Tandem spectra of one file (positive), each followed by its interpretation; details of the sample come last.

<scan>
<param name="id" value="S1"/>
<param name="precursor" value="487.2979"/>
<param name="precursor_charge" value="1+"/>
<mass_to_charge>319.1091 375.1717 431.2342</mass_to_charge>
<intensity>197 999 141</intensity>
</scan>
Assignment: Ion C29H44O4P+, likely [M+H]+ of C29H43O4P; structure open. Class: Organic phosphoric acids and derivatives. Estimated probability 0.94. Retention 648 s.
Chance of each structure for C29H43O4P [M+H]+: CC(C)(C)c1cc2c(c(C(C)(C)C)c1)OP(=O)(O)Oc1c(cc(C(C)(C)C)cc1C(C)(C)C)C2 (0.48) | CC(C)(C)c1ccc2c(C(C)(C)C)c1Cc1c(C(C)(C)C)ccc(c1C(C)(C)C)OP(=O)(O)O2 (0.04) | COP1(=O)Oc2c(cc(C(C)(C)C)cc2C(C)(C)C)-c2cc(C(C)(C)C)cc(C(C)(C)C)c2O1 (0.04) | CC(C)(C)c1cc2c(c(C(C)(C)C)c1)Cc1c(cc(C(C)(C)C)cc1C(C)(C)C)OP(=O)(O)O2 (0.04) | something else (0.40)
Peaks: 431.2342 = C25H36O4P+ (C4H8 lost) | 375.1717 = C21H28O4P+ (C8H16 lost) | 319.1091 = C17H20O4P+ (C12H24 lost)

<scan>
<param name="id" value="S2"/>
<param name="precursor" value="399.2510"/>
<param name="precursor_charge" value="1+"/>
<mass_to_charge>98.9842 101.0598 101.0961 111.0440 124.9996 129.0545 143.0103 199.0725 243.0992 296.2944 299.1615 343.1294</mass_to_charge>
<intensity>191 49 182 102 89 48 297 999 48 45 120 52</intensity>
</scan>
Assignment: Formula C18H39O7P, ion [M+H]+. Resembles Tri(butoxyethyl)phosphate (CCCCOCCOP(=O)(OCCOCCCC)OCCOCCCC) but not peak for peak; possibly an isomer. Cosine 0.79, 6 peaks. Retention 701 s.
Peaks: 299.1615 = C12H28O6P+ (C6H12O lost) | 243.0992 = C8H20O6P+ (C10H20O lost) | 199.0725 = C6H16O5P+ | 143.0103 = C2H8O5P+ | 124.9996 = C2H6O4P+

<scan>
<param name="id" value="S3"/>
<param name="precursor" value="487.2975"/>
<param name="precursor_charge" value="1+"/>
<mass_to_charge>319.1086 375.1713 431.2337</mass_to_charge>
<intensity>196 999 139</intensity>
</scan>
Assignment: Ion C29H44O4P+, likely [M+H]+ of C29H43O4P; structure open. Class: Organic phosphoric acids and derivatives. Estimated probability 0.94. Retention 711 s.
Chance of each structure for C29H43O4P [M+H]+: CC(C)(C)c1cc2c(c(C(C)(C)C)c1)OP(=O)(O)Oc1c(cc(C(C)(C)C)cc1C(C)(C)C)C2 (0.48) | CC(C)(C)c1ccc2c(C(C)(C)C)c1Cc1c(C(C)(C)C)ccc(c1C(C)(C)C)OP(=O)(O)O2 (0.04) | COP1(=O)Oc2c(cc(C(C)(C)C)cc2C(C)(C)C)-c2cc(C(C)(C)C)cc(C(C)(C)C)c2O1 (0.04) | CC(C)(C)c1cc2c(c(C(C)(C)C)c1)Cc1c(cc(C(C)(C)C)cc1C(C)(C)C)OP(=O)(O)O2 (0.04) | something else (0.40)
Peaks: 431.2337 = C25H36O4P+ (C4H8 lost) | 375.1713 = C21H28O4P+ (C8H16 lost) | 319.1086 = C17H20O4P+ (C12H24 lost)

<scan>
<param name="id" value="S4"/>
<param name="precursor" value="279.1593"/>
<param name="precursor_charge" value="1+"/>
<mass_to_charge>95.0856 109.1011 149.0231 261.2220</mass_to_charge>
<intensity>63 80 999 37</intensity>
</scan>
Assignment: Level 3: C16H22O4 | [M+H]+ | Dibutyl phthalate or isomer | O(CCCC)C(=O)c1ccccc1C(=O)OCCCC. Class: Benzenoids / Benzene and substituted derivatives. Retention 739 s.
Peaks: 149.0231 = C8H5O3+ (C8H18O lost) | 109.1011 = C8H13+ (C8H10O4 lost) | 95.0856 = C7H11+ (C9H12O4 lost)

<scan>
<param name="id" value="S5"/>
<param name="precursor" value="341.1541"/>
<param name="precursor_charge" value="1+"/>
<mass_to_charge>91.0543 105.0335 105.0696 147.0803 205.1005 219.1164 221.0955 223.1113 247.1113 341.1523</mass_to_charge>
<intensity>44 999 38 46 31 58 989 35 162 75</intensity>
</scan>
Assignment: Best ion formula, uncertain: C24H21O2+. Estimated probability 0.86. Retention 757 s.
Peaks: 341.1523 = C24H21O2+ precursor | 247.1113 = C18H15O+ (C6H6O lost) | 221.0955 = C16H13O+ (C8H8O lost) | 219.1164 = C17H15+ (C7H6O2 lost) | 147.0803 = C10H11O+ (C14H10O lost) | 105.0335 = C7H5O+ | 91.0543 = C7H7+

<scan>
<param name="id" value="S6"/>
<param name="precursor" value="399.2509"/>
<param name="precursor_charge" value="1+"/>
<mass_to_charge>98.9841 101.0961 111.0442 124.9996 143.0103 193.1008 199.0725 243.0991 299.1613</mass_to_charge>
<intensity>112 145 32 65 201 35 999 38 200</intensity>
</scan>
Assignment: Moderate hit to Tri(butoxyethyl)phosphate, CCCCOCCOP(=O)(OCCOCCCC)OCCOCCCC; C18H39O7P as [M+H]+. The formula is firmer than the structure. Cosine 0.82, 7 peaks. Retention 762 s.
Peaks: 299.1613 = C12H28O6P+ (C6H12O lost) | 243.0991 = C8H20O6P+ (C10H20O lost) | 199.0725 = C6H16O5P+ | 143.0103 = C2H8O5P+ | 124.9996 = C2H6O4P+ | 101.0961 = C6H13O+ | 98.9841 = H4O4P+

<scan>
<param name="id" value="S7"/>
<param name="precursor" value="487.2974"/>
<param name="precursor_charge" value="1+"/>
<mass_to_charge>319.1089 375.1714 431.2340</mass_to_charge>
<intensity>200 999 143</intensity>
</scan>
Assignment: Ion C29H44O4P+, likely [M+H]+ of C29H43O4P; structure open. Class: Organic phosphoric acids and derivatives. Estimated probability 0.94. Retention 776 s.
Chance of each structure for C29H43O4P [M+H]+: CC(C)(C)c1cc2c(c(C(C)(C)C)c1)OP(=O)(O)Oc1c(cc(C(C)(C)C)cc1C(C)(C)C)C2 (0.48) | CC(C)(C)c1ccc2c(C(C)(C)C)c1Cc1c(C(C)(C)C)ccc(c1C(C)(C)C)OP(=O)(O)O2 (0.04) | COP1(=O)Oc2c(cc(C(C)(C)C)cc2C(C)(C)C)-c2cc(C(C)(C)C)cc(C(C)(C)C)c2O1 (0.04) | CC(C)(C)c1cc2c(c(C(C)(C)C)c1)Cc1c(cc(C(C)(C)C)cc1C(C)(C)C)OP(=O)(O)O2 (0.04) | something else (0.40)
Peaks: 431.2340 = C25H36O4P+ (C4H8 lost) | 375.1714 = C21H28O4P+ (C8H16 lost) | 319.1089 = C17H20O4P+ (C12H24 lost)

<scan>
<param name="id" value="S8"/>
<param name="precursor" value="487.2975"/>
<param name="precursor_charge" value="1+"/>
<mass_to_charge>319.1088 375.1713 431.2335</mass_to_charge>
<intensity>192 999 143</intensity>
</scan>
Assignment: Ion C29H44O4P+, likely [M+H]+ of C29H43O4P; structure open. Estimated probability 0.93. Retention 840 s.
Chance of each structure for C29H43O4P [M+H]+: CC(C)(C)c1cc2c(c(C(C)(C)C)c1)OP(=O)(O)Oc1c(cc(C(C)(C)C)cc1C(C)(C)C)C2 (0.47) | CC(C)(C)c1ccc2c(C(C)(C)C)c1Cc1c(C(C)(C)C)ccc(c1C(C)(C)C)OP(=O)(O)O2 (0.04) | COP1(=O)Oc2c(cc(C(C)(C)C)cc2C(C)(C)C)-c2cc(C(C)(C)C)cc(C(C)(C)C)c2O1 (0.04) | CC(C)(C)c1cc2c(c(C(C)(C)C)c1)Cc1c(cc(C(C)(C)C)cc1C(C)(C)C)OP(=O)(O)O2 (0.04) | something else (0.41)
Peaks: 431.2335 = C25H36O4P+ (C4H8 lost) | 375.1713 = C21H28O4P+ (C8H16 lost) | 319.1088 = C17H20O4P+ (C12H24 lost)

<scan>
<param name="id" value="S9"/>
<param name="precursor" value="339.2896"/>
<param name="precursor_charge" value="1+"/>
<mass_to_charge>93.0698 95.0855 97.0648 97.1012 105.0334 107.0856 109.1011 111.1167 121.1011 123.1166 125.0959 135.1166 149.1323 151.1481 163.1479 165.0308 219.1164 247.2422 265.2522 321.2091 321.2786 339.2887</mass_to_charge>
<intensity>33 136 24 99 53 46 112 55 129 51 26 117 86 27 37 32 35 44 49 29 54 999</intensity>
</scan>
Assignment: The ion is C21H39O3+. Estimated probability 1.00. Retention 853 s.
Peaks: 339.2887 = C21H39O3+ precursor | 321.2786 = C21H37O2+ (H2O lost) | 265.2522 = C18H33O+ (C3H6O2 lost) | 247.2422 = C18H31+ (C3H8O3 lost) | 163.1479 = C12H19+ (C9H20O3 lost) | 151.1481 = C11H19+ (C10H20O3 lost) | 149.1323 = C11H17+ (C10H22O3 lost) | 135.1166 = C10H15+ | 125.0959 = C8H13O+ | 123.1166 = C9H15+ | 121.1011 = C9H13+ | 111.1167 = C8H15+ | 109.1011 = C8H13+ | 107.0856 = C8H11+ | 105.0334 = C7H5O+ | 97.1012 = C7H13+ | 97.0648 = C6H9O+ | 95.0855 = C7H11+ | 93.0698 = C7H9+

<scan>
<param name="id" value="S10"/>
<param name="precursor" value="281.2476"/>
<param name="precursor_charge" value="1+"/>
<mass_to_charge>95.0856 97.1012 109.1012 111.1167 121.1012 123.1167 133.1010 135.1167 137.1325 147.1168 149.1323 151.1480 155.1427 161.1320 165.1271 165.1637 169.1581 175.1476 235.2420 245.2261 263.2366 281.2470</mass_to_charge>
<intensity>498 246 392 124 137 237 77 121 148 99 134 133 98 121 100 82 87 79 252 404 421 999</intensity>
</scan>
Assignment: The ion is C18H33O2+. Estimated probability 1.00. Retention 856 s.
Peaks: 281.2470 = C18H33O2+ precursor | 263.2366 = C18H31O+ (H2O lost) | 245.2261 = C18H29+ (2 H2O lost) | 235.2420 = C17H31+ (CH2O2 lost) | 169.1581 = C11H21O+ (C7H12O lost) | 165.1637 = C12H21+ (C6H12O2 lost) | 165.1271 = C11H17O+ (C7H16O lost) | 155.1427 = C10H19O+ (C8H14O lost) | 151.1480 = C11H19+ (C7H14O2 lost) | 149.1323 = C11H17+ (C7H16O2 lost) | 147.1168 = C11H15+ (C7H18O2 lost) | 137.1325 = C10H17+ (C8H16O2 lost) | 135.1167 = C10H15+ (C8H18O2 lost) | 133.1010 = C10H13+ (C8H20O2 lost) | 123.1167 = C9H15+ (C9H18O2 lost) | 121.1012 = C9H13+ (C9H20O2 lost) | 111.1167 = C8H15+ (C10H18O2 lost) | 109.1012 = C8H13+ (C10H20O2 lost) | 97.1012 = C7H13+ (C11H20O2 lost) | 95.0856 = C7H11+ (C11H22O2 lost)

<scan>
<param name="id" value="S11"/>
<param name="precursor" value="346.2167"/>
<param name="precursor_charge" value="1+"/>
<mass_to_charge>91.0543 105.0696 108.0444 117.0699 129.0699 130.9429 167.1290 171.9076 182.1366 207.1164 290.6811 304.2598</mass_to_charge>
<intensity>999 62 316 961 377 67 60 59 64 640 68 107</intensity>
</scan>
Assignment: Best ion formula, uncertain: C24H28NO+. Estimated probability 0.60. Retention 858 s.
Peaks: 207.1164 = C16H15+ (C8H13NO lost) | 129.0699 = C10H9+ | 117.0699 = C9H9+ | 108.0444 = C6H6NO+ | 105.0696 = C8H9+ | 91.0543 = C7H7+

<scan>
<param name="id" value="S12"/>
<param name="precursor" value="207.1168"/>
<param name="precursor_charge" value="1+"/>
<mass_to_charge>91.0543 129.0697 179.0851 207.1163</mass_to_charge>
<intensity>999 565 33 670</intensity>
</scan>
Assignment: The ion is C16H15+. Estimated probability 1.00. Retention 879 s.
Peaks: 207.1163 = C16H15+ precursor | 129.0697 = C10H9+ (C6H6 lost) | 91.0543 = C7H7+ (C9H8 lost)

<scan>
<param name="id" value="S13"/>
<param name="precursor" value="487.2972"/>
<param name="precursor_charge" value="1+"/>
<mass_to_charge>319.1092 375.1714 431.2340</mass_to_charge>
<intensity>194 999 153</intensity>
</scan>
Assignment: Ion C29H44O4P+, likely [M+H]+ of C29H43O4P; structure open. Class: Organic phosphoric acids and derivatives. Estimated probability 0.94. Retention 907 s.
Chance of each structure for C29H43O4P [M+H]+: CC(C)(C)c1cc2c(c(C(C)(C)C)c1)OP(=O)(O)Oc1c(cc(C(C)(C)C)cc1C(C)(C)C)C2 (0.48) | CC(C)(C)c1ccc2c(C(C)(C)C)c1Cc1c(C(C)(C)C)ccc(c1C(C)(C)C)OP(=O)(O)O2 (0.04) | COP1(=O)Oc2c(cc(C(C)(C)C)cc2C(C)(C)C)-c2cc(C(C)(C)C)cc(C(C)(C)C)c2O1 (0.04) | CC(C)(C)c1cc2c(c(C(C)(C)C)c1)Cc1c(cc(C(C)(C)C)cc1C(C)(C)C)OP(=O)(O)O2 (0.04) | something else (0.40)
Peaks: 431.2340 = C25H36O4P+ (C4H8 lost) | 375.1714 = C21H28O4P+ (C8H16 lost) | 319.1092 = C17H20O4P+ (C12H24 lost)

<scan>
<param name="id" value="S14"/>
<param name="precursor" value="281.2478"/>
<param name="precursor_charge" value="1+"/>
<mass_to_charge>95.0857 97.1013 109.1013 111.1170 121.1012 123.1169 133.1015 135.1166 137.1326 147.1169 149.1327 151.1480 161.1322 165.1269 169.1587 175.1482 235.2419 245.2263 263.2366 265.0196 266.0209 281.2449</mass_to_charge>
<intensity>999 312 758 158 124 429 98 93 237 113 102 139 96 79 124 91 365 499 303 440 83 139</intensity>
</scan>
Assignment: The ion is C18H33O2+. Estimated probability 1.00. Retention 919 s.
Peaks: 281.2449 = C18H33O2+ precursor | 263.2366 = C18H31O+ (H2O lost) | 245.2263 = C18H29+ (2 H2O lost) | 235.2419 = C17H31+ (CH2O2 lost) | 169.1587 = C11H21O+ (C7H12O lost) | 165.1269 = C11H17O+ (C7H16O lost) | 151.1480 = C11H19+ (C7H14O2 lost) | 149.1327 = C11H17+ (C7H16O2 lost) | 147.1169 = C11H15+ (C7H18O2 lost) | 137.1326 = C10H17+ (C8H16O2 lost) | 135.1166 = C10H15+ (C8H18O2 lost) | 133.1015 = C10H13+ (C8H20O2 lost) | 123.1169 = C9H15+ (C9H18O2 lost) | 121.1012 = C9H13+ (C9H20O2 lost) | 111.1170 = C8H15+ (C10H18O2 lost) | 109.1013 = C8H13+ (C10H20O2 lost) | 97.1013 = C7H13+ (C11H20O2 lost) | 95.0857 = C7H11+ (C11H22O2 lost)

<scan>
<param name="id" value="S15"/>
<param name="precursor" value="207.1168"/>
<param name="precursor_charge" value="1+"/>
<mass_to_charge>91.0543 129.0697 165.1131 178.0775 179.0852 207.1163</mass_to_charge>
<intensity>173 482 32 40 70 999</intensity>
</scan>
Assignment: The ion is C16H15+. Estimated probability 1.00. Retention 943 s.
Peaks: 207.1163 = C16H15+ precursor | 179.0852 = C14H11+ (C2H4 lost) | 129.0697 = C10H9+ (C6H6 lost) | 91.0543 = C7H7+ (C9H8 lost)

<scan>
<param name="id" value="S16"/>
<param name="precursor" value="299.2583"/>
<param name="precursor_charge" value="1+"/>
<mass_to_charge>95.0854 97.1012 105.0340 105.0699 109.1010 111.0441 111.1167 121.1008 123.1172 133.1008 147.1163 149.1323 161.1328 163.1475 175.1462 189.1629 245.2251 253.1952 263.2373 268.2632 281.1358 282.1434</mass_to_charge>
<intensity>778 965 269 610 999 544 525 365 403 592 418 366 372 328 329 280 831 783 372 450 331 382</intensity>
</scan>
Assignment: Ion C18H35O3+, likely [M+H]+ of C18H34O3; structure open. Estimated probability 0.92. Retention 953 s.
Peaks: 263.2373 = C18H31O+ (2 H2O lost) | 163.1475 = C12H19+ (C6H16O3 lost) | 161.1328 = C12H17+ (C6H18O3 lost) | 149.1323 = C11H17+ (C7H18O3 lost) | 147.1163 = C11H15+ (C7H20O3 lost) | 133.1008 = C10H13+ (C8H22O3 lost) | 123.1172 = C9H15+ (C9H20O3 lost) | 121.1008 = C9H13+ (C9H22O3 lost) | 111.1167 = C8H15+ (C10H20O3 lost) | 111.0441 = C6H7O2+ (C12H28O lost) | 109.1010 = C8H13+ (C10H22O3 lost) | 105.0699 = C8H9+ (C10H26O3 lost) | 97.1012 = C7H13+ | 95.0854 = C7H11+

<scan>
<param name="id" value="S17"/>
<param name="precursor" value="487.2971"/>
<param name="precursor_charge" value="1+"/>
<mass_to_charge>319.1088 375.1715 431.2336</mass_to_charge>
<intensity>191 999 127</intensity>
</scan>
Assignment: Ion C29H44O4P+, likely [M+H]+ of C29H43O4P; structure open. Class: Organic phosphoric acids and derivatives. Estimated probability 0.92. Retention 975 s.
Chance of each structure for C29H43O4P [M+H]+: CC(C)(C)c1cc2c(c(C(C)(C)C)c1)OP(=O)(O)Oc1c(cc(C(C)(C)C)cc1C(C)(C)C)C2 (0.47) | CC(C)(C)c1ccc2c(C(C)(C)C)c1Cc1c(C(C)(C)C)ccc(c1C(C)(C)C)OP(=O)(O)O2 (0.04) | COP1(=O)Oc2c(cc(C(C)(C)C)cc2C(C)(C)C)-c2cc(C(C)(C)C)cc(C(C)(C)C)c2O1 (0.04) | CC(C)(C)c1cc2c(c(C(C)(C)C)c1)Cc1c(cc(C(C)(C)C)cc1C(C)(C)C)OP(=O)(O)O2 (0.04) | something else (0.41)
Peaks: 431.2336 = C25H36O4P+ (C4H8 lost) | 375.1715 = C21H28O4P+ (C8H16 lost) | 319.1088 = C17H20O4P+ (C12H24 lost)

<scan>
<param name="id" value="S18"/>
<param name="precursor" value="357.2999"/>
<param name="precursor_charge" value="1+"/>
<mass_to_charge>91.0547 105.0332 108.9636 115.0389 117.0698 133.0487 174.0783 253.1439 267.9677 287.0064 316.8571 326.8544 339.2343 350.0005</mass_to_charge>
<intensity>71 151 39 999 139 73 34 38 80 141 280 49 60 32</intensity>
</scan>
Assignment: Ion C21H41O4+, likely [M+H]+ of C21H40O4; structure open. Class: Fatty Acyls. Estimated probability 0.95. Retention 989 s.
Peaks: 133.0487 = C5H9O4+ | 117.0698 = C9H9+ | 115.0389 = C5H7O3+ | 105.0332 = C7H5O+ | 91.0547 = C7H7+

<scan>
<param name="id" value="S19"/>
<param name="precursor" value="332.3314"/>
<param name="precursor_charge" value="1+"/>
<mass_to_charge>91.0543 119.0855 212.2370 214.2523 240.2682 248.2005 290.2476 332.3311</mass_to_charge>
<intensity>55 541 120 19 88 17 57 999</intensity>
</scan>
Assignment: The ion is C23H42N+. Class: Benzene and substituted derivatives. Estimated probability 1.00. Retention 1015 s.
Peaks: 332.3311 = C23H42N+ precursor | 240.2682 = C16H34N+ (C7H8 lost) | 212.2370 = C14H30N+ (C9H12 lost) | 119.0855 = C9H11+ | 91.0543 = C7H7+

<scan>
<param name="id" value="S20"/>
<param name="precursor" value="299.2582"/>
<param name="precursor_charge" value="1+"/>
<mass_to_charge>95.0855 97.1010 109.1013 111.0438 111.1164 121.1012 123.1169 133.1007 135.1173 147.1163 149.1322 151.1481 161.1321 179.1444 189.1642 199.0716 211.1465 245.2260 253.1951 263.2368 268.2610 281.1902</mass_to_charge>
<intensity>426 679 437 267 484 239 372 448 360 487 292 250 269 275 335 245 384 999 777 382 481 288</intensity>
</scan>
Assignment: Ion C18H35O3+, likely [M+H]+ of C18H34O3; structure open. Estimated probability 0.99. Retention 1018 s.
Peaks: 263.2368 = C18H31O+ (2 H2O lost) | 245.2260 = C18H29+ (3 H2O lost) | 161.1321 = C12H17+ (C6H18O3 lost) | 151.1481 = C11H19+ (C7H16O3 lost) | 149.1322 = C11H17+ (C7H18O3 lost) | 147.1163 = C11H15+ (C7H20O3 lost) | 135.1173 = C10H15+ (C8H20O3 lost) | 133.1007 = C10H13+ (C8H22O3 lost) | 123.1169 = C9H15+ (C9H20O3 lost) | 121.1012 = C9H13+ (C9H22O3 lost) | 111.1164 = C8H15+ (C10H20O3 lost) | 111.0438 = C6H7O2+ (C12H28O lost) | 109.1013 = C8H13+ (C10H22O3 lost) | 97.1010 = C7H13+ | 95.0855 = C7H11+

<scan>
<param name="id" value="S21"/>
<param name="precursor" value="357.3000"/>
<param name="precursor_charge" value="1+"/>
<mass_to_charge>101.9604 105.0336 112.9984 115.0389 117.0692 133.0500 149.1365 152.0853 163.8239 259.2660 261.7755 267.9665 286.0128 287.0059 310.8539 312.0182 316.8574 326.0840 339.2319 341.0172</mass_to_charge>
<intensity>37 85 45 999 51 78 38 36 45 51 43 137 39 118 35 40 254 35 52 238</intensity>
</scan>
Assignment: Ion C21H41O4+, likely [M+H]+ of C21H40O4; structure open. Class: Fatty Acyls. Estimated probability 0.93. Retention 1057 s.
Peaks: 133.0500 = C5H9O4+ | 117.0692 = C9H9+ | 115.0389 = C5H7O3+ | 105.0336 = C7H5O+

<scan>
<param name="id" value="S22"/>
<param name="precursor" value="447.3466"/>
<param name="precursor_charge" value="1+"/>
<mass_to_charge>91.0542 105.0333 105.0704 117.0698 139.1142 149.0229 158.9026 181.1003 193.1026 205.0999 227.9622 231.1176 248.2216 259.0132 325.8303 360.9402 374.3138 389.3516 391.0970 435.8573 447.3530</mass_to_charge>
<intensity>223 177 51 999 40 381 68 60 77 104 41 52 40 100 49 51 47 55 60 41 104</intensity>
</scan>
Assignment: Ion C28H47O4+, likely [M+H]+ of C28H46O4; structure open. Estimated probability 0.92. Retention 1069 s.
Peaks: 181.1003 = C14H13+ | 149.0229 = C8H5O3+ | 117.0698 = C9H9+ | 105.0704 = C8H9+ | 105.0333 = C7H5O+ | 91.0542 = C7H7+

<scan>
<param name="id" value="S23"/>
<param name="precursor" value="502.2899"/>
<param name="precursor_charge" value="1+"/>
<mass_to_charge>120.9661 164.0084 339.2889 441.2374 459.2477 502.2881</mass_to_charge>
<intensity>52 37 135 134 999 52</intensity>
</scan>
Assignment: Lipid LPE 18:1 (C23H46NO7P, [M+Na]+), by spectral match. Belongs to lysophosphatidylethanolamine. Retention 1134 s.
Peaks: 502.2881 = C23H46NNaO7P+ precursor | 459.2477 = C21H41NaO7P+ (C2H5N lost) | 441.2374 = C21H39NaO6P+ (C2H7NO lost) | 339.2889 = C21H39O3+ (C2H7NNaO4P lost) | 164.0084 = C2H8NNaO4P+

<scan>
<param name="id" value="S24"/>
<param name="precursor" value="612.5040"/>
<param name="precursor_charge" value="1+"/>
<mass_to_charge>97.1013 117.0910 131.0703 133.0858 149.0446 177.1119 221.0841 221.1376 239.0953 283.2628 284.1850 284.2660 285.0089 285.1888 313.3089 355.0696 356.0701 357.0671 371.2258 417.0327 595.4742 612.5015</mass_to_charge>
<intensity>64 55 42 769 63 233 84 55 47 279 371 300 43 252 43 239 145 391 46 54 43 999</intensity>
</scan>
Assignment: The ion is C32H70NO9+. Estimated probability 0.92. Retention 1177 s.
Peaks: 612.5015 = C32H70NO9+ precursor | 313.3089 = C20H41O2+ | 284.1850 = C15H26NO4+ | 283.2628 = C18H35O2+ | 149.0446 = C5H9O5+ | 131.0703 = C6H11O3+ | 117.0910 = C6H13O2+ | 97.1013 = C7H13+

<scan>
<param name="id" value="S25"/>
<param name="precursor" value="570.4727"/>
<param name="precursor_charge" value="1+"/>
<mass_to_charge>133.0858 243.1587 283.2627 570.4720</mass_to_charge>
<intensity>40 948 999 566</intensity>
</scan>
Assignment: Precursor ion composition C33H64NO6+; no structure assigned. Retention 1318 s.
Peaks: 570.4720 = C33H64NO6+ precursor | 283.2627 = C18H35O2+ | 243.1587 = C13H23O4+

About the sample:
Sample origin: Homo sapiens
Instrument: LTQ Orbitrap Velos
Run details: extract: MPLEx chloroform/methanol, organic phase (lipids); method: lipidomics LC-MS/MS, positive mode, C18 column, LTQ Orbitrap Velos; treatment: mock infection; time: 0 h; material: cultured lung cells, lipid extract; strain: Calu-3
Study: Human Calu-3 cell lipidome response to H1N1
Tags: omics, lipidomics, H7N9
